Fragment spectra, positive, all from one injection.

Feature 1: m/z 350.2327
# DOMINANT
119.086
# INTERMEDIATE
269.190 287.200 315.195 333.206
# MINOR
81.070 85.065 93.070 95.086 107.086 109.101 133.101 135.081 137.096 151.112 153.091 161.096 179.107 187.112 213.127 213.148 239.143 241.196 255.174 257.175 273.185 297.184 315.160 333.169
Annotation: C20H32NO4+; most likely C20H28O4 as [M+NH4]+. No structure assigned. RT = 9.2 min.
Assigned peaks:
81.070: C6H9+
85.065: C5H9O+
93.070: C7H9+
95.086: C7H11+
107.086: C8H11+
109.101: C8H13+
119.086: C9H11+
133.101: C10H13+
135.081: C9H11O+
137.096: C9H13O+
151.112: C10H15O+
153.091: C9H13O2+
161.096: C11H13O+
179.107: C11H15O2+
187.112: C13H15O+
213.148: C12H21O3+
239.143: C17H19O+
241.196: C18H25+
255.174: C18H23O+ loss of C2H9NO3
257.175: C14H25O4+ loss of C6H7N
269.190: C19H25O+ loss of CH7NO3
273.185: C18H25O2+ loss of C2H7NO2
287.200: C19H27O2+ loss of CH5NO2
297.184: C20H25O2+ loss of 2 H2O + NH3
315.195: C20H27O3+ loss of H2O + NH3
333.206: C20H29O4+ loss of NH3

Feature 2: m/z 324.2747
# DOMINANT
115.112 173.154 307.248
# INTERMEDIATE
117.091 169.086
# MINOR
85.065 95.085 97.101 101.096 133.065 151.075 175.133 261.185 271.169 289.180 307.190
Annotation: C16H38NO5+; most likely C16H34O5 as [M+NH4]+. No structure assigned. RT = 9.2 min.
Candidates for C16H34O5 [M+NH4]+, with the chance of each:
CCCCOCC(C)OCC(C)OCC(C)OCC(C)O 0.45
3-[3-[3-(3-butoxypropoxy)propoxy]propoxy]propan-1-ol, CCCCOCCCOCCCOCCCOCCCO 0.16
2-[2-[2-(2-butoxypropoxy)propoxy]propoxy]propan-1-ol, CCCCOC(C)COC(C)COC(C)COC(C)CO 0.04
other 0.35
Assigned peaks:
85.065: C5H9O+
95.085: C7H11+
97.101: C7H13+
101.096: C6H13O+
115.112: C7H15O+
117.091: C6H13O2+
173.154: C10H21O2+
175.133: C9H19O3+
307.248: C16H35O5+ loss of NH3

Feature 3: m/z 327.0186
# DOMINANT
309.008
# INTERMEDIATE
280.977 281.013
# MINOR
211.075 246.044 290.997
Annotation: C15H13Cl2O4+; most likely C15H12Cl2O4 as [M+H]+. No structure assigned. RT = 9.3 min.
Assigned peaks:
211.075: C14H11O2+
280.977: C13H7Cl2O3+ loss of C2H6O
281.013: C14H11Cl2O2+ loss of CH2O2
290.997: C15H9Cl2O2+ loss of 2 H2O
309.008: C15H11Cl2O3+ loss of H2O

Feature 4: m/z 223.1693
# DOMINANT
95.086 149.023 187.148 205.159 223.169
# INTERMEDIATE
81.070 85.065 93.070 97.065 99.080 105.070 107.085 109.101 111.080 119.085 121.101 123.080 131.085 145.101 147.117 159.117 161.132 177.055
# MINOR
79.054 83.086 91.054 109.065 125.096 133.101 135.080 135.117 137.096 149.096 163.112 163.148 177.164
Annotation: The ion is C14H23O2+. RT = 9.3 min.
Assigned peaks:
79.054: C6H7+
81.070: C6H9+
83.086: C6H11+
85.065: C5H9O+
91.054: C7H7+
93.070: C7H9+
95.086: C7H11+
97.065: C6H9O+
99.080: C6H11O+
105.070: C8H9+
107.085: C8H11+
109.065: C7H9O+
109.101: C8H13+
111.080: C7H11O+
119.085: C9H11+
121.101: C9H13+
123.080: C8H11O+
125.096: C8H13O+ loss of C6H10O
133.101: C10H13+ loss of C4H10O2
135.080: C9H11O+ loss of C5H12O
135.117: C10H15+ loss of C4H8O2
137.096: C9H13O+ loss of C5H10O
145.101: C11H13+ loss of C3H10O2
147.117: C11H15+ loss of C3H8O2
149.096: C10H13O+ loss of C4H10O
159.117: C12H15+ loss of C2H8O2
161.132: C12H17+ loss of C2H6O2
163.112: C11H15O+ loss of C3H8O
163.148: C12H19+ loss of C2H4O2
177.164: C13H21+ loss of CH2O2
187.148: C14H19+ loss of 2 H2O
205.159: C14H21O+ loss of H2O
223.169: precursor

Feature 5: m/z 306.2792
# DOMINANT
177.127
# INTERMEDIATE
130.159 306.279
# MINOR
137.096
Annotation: C20H36NO+; most likely C20H35NO as [M+H]+. No structure assigned. Likely class: Benzene and substituted derivatives. RT = 9.3 min.
Candidates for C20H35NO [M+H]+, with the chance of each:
2-tert-butyl-6-[(dibutylamino)methyl]-4-methylphenol, CCCCN(CCCC)Cc1cc(C)cc(C(C)(C)C)c1O 0.34
2-tert-butyl-4-[(dibutylamino)methyl]-6-methylphenol, CCCCN(CCCC)Cc1cc(C)c(O)c(C(C)(C)C)c1 0.04
other 0.62
Assigned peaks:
130.159: C8H20N+
137.096: C9H13O+
177.127: C12H17O+
306.279: precursor

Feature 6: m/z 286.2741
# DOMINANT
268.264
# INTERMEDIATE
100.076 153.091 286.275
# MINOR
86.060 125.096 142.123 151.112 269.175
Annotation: C17H36NO2+; most likely C17H35NO2 as [M+H]+. No structure assigned. RT = 9.3 min.
Assigned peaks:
86.060: C4H8NO+
100.076: C5H10NO+
125.096: C8H13O+
142.123: C8H16NO+
151.112: C10H15O+
268.264: C17H34NO+ loss of H2O
286.275: precursor

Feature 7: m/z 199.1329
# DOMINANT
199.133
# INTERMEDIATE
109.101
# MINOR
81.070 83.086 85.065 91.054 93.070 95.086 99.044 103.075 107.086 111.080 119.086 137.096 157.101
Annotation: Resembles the [M+H]+ spectrum of FA 9:2 (m/z 155.1067); the precursor differs by +C2H4O. Formula C11H18O3, [M+H]+. Treat the relationship as a lead only. RT = 9.3 min.
Assigned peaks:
81.070: C6H9+
83.086: C6H11+
85.065: C5H9O+
91.054: C7H7+
93.070: C7H9+
95.086: C7H11+
99.044: C5H7O2+
103.075: C5H11O2+ loss of C6H8O
107.086: C8H11+ loss of C3H8O3
109.101: C8H13+ loss of C3H6O3
111.080: C7H11O+ loss of C4H8O2
119.086: C9H11+ loss of C2H8O3
137.096: C9H13O+ loss of C2H6O2
199.133: precursor

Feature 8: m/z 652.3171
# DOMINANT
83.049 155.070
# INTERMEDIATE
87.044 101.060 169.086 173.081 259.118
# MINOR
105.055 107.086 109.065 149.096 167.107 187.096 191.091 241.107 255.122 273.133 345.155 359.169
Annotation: C29H50NO15+; most likely C29H46O15 as [M+NH4]+. No structure assigned. Likely class: Carboxylic acids and derivatives. RT = 9.4 min.
Assigned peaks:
83.049: C5H7O+
87.044: C4H7O2+
101.060: C5H9O2+
105.055: C4H9O3+
107.086: C8H11+
109.065: C7H9O+
149.096: C10H13O+
155.070: C8H11O3+
167.107: C10H15O2+
169.086: C9H13O3+
173.081: C8H13O4+
187.096: C9H15O4+
191.091: C8H15O5+
241.107: C12H17O5+
255.122: C13H19O5+
259.118: C12H19O6+
273.133: C13H21O6+
345.155: C16H25O8+
359.169: C17H27O8+

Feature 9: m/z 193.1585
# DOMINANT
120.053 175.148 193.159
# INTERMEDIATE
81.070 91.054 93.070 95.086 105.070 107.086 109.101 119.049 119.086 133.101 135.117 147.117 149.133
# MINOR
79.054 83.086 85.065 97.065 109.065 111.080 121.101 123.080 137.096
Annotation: The ion is C13H21O+. Possibly formed in the source. RT = 9.4 min.
Assigned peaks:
79.054: C6H7+
81.070: C6H9+
83.086: C6H11+
85.065: C5H9O+
91.054: C7H7+
93.070: C7H9+
95.086: C7H11+ loss of C6H10O
97.065: C6H9O+ loss of C7H12
105.070: C8H9+ loss of C5H12O
107.086: C8H11+ loss of C5H10O
109.065: C7H9O+ loss of C6H12
109.101: C8H13+ loss of C5H8O
111.080: C7H11O+ loss of C6H10
119.086: C9H11+ loss of C4H10O
121.101: C9H13+ loss of C4H8O
123.080: C8H11O+ loss of C5H10
133.101: C10H13+ loss of C3H8O
135.117: C10H15+ loss of C3H6O
137.096: C9H13O+ loss of C4H8
147.117: C11H15+ loss of C2H6O
149.133: C11H17+ loss of C2H4O
175.148: C13H19+ loss of H2O
193.159: precursor

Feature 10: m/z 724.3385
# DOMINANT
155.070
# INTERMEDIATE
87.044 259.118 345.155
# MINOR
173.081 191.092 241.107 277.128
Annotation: C32H54NO17+; most likely C32H50O17 as [M+NH4]+. No structure assigned. RT = 9.4 min.
Candidates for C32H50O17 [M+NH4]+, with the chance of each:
CC(O)CC(=O)OC(C)CC(=O)OC(C)CC(=O)OC(C)CC(=O)OC(C)CC(=O)OC(C)CC(=O)OC(C)CC(=O)OC(C)CC(=O)O (in silico) 0.24
other 0.76
Assigned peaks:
87.044: C4H7O2+
155.070: C8H11O3+
173.081: C8H13O4+
191.092: C8H15O5+
241.107: C12H17O5+
259.118: C12H19O6+
277.128: C12H21O7+
345.155: C16H25O8+

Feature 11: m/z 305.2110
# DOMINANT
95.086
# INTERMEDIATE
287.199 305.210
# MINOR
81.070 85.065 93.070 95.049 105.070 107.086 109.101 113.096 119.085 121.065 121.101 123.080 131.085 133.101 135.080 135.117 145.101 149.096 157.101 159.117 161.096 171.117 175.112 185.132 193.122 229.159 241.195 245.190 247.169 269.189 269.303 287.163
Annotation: The ion is C19H29O3+. RT = 9.5 min.
Assigned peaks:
81.070: C6H9+
85.065: C5H9O+
93.070: C7H9+
95.049: C6H7O+
95.086: C7H11+
105.070: C8H9+
107.086: C8H11+
109.101: C8H13+
113.096: C7H13O+
119.085: C9H11+
121.065: C8H9O+
121.101: C9H13+
123.080: C8H11O+
131.085: C10H11+
133.101: C10H13+
135.080: C9H11O+
135.117: C10H15+
145.101: C11H13+
149.096: C10H13O+
157.101: C12H13+
159.117: C12H15+
161.096: C11H13O+
171.117: C13H15+
175.112: C12H15O+
185.132: C14H17+
193.122: C12H17O2+
229.159: C16H21O+ loss of C3H8O2
241.195: C18H25+ loss of CH2O2 + H2O
245.190: C17H25O+ loss of C2H4O2
247.169: C16H23O2+ loss of C3H6O
305.210: precursor

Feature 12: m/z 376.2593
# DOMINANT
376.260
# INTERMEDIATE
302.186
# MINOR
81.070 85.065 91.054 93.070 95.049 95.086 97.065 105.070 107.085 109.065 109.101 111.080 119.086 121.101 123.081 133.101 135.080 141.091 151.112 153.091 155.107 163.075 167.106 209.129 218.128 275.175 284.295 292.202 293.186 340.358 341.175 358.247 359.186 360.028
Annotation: Tentative composition C21H34N3O3+. RT = 9.5 min.
Candidates, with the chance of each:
16-[(aminocarbonyl)hydrazono]stachan-18-oic acid, CC12CCC3C(CCC4C(C)(C(=O)O)CCCC34C)(CC1=NNC(N)=O)C2 as [M+H]+ 0.18
CC(=O)OC1CCC2C3CCC4c5nonc5CCC4(C)C3CCC12C as [M+NH4]+ 0.03
other 0.79
Assigned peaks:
81.070: C6H9+
85.065: C5H9O+
91.054: C7H7+
93.070: C7H9+
95.049: C6H7O+
95.086: C7H11+
97.065: C6H9O+
105.070: C8H9+
107.085: C8H11+
109.065: C7H9O+
109.101: C8H13+
111.080: C7H11O+
119.086: C9H11+
121.101: C9H13+
123.081: C8H11O+
133.101: C10H13+
135.080: C9H11O+
141.091: C8H13O2+
151.112: C10H15O+
153.091: C9H13O2+
155.107: C9H15O2+
163.075: C10H11O2+
167.106: C10H15O2+
209.129: C11H17N2O2+
218.128: C12H16N3O+
275.175: C16H23N2O2+
292.202: C16H26N3O2+ loss of C5H8O
293.186: C16H25N2O3+ loss of C5H9N
302.186: C17H24N3O2+ loss of C4H10O
376.260: precursor

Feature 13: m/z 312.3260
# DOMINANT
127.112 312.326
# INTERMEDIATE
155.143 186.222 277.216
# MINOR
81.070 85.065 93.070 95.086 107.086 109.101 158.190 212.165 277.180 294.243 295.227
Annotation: The ion is C20H42NO+. RT = 9.5 min.
Assigned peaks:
81.070: C6H9+
85.065: C5H9O+
93.070: C7H9+
95.086: C7H11+
107.086: C8H11+
109.101: C8H13+
127.112: C8H15O+
155.143: C10H19O+
158.190: C10H24N+
186.222: C12H28N+
312.326: precursor

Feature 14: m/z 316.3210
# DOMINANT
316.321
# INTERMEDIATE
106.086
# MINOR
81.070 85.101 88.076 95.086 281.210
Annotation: The ion is C19H42NO2+. RT = 9.6 min.
Assigned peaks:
81.070: C6H9+
85.101: C6H13+
95.086: C7H11+
316.321: precursor

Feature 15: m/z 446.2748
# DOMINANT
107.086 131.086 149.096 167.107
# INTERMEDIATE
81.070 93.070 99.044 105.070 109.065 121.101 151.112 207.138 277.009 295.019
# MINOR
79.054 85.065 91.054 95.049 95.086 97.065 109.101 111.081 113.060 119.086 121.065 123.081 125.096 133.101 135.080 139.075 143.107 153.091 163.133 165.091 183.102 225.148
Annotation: C22H40NO8+; most likely C22H36O8 as [M+NH4]+. No structure assigned. RT = 9.6 min.
Assigned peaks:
79.054: C6H7+
81.070: C6H9+
85.065: C5H9O+
91.054: C7H7+
93.070: C7H9+
95.049: C6H7O+
95.086: C7H11+
97.065: C6H9O+
99.044: C5H7O2+
105.070: C8H9+
107.086: C8H11+
109.065: C7H9O+
109.101: C8H13+
111.081: C7H11O+
113.060: C6H9O2+
119.086: C9H11+
121.065: C8H9O+
121.101: C9H13+
123.081: C8H11O+
125.096: C8H13O+
131.086: C10H11+
133.101: C10H13+
135.080: C9H11O+
139.075: C8H11O2+
143.107: C8H15O2+
149.096: C10H13O+
151.112: C10H15O+
153.091: C9H13O2+
163.133: C8H19O3+
165.091: C10H13O2+
167.107: C10H15O2+
183.102: C10H15O3+
207.138: C13H19O2+
225.148: C13H21O3+

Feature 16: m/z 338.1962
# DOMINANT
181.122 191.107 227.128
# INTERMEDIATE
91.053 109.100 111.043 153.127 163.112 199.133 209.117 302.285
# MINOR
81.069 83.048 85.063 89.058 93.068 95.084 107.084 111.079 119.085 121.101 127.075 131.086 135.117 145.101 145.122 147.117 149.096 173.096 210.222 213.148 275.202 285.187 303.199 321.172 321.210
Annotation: C18H28NO5+; most likely C18H24O5 as [M+NH4]+. No structure assigned. RT = 9.6 min.
Assigned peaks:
119.085: C9H11+
121.101: C9H13+
127.075: C7H11O2+
131.086: C10H11+
135.117: C10H15+
145.101: C11H13+
145.122: C8H17O2+
147.117: C11H15+
149.096: C10H13O+
153.127: C10H17O+
163.112: C11H15O+
173.096: C12H13O+
181.122: C11H17O2+
191.107: C12H15O2+
199.133: C11H19O3+
209.117: C12H17O3+
213.148: C12H21O3+
227.128: C12H19O4+

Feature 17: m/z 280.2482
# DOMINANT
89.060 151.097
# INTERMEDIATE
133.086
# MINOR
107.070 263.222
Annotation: C14H34NO4+; most likely C14H30O4 as [M+NH4]+. No structure assigned. RT = 9.6 min.
Candidates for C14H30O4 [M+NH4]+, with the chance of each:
2-[2-(2-octoxyethoxy)ethoxy]ethanol, CCCCCCCCOCCOCCOCCO 0.43
other 0.57
Assigned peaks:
107.070: C4H11O3+
151.097: C6H15O4+
263.222: C14H31O4+ loss of NH3

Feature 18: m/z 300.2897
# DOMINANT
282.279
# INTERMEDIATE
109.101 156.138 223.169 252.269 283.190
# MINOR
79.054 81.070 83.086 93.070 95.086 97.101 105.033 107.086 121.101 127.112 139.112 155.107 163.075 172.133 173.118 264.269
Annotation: C18H38NO2+; most likely C18H37NO2 as [M+H]+. No structure assigned. RT = 9.7 min.
Assigned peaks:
79.054: C6H7+
81.070: C6H9+
83.086: C6H11+
93.070: C7H9+
95.086: C7H11+
97.101: C7H13+
107.086: C8H11+
109.101: C8H13+
121.101: C9H13+
127.112: C8H15O+
139.112: C9H15O+
155.107: C9H15O2+
156.138: C9H18NO+
172.133: C9H18NO2+
252.269: C17H34N+ loss of CH4O2
264.269: C18H34N+ loss of 2 H2O
282.279: C18H36NO+ loss of H2O

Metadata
Source given for the study: environmental samples
Acquired on: Q Exactive
Study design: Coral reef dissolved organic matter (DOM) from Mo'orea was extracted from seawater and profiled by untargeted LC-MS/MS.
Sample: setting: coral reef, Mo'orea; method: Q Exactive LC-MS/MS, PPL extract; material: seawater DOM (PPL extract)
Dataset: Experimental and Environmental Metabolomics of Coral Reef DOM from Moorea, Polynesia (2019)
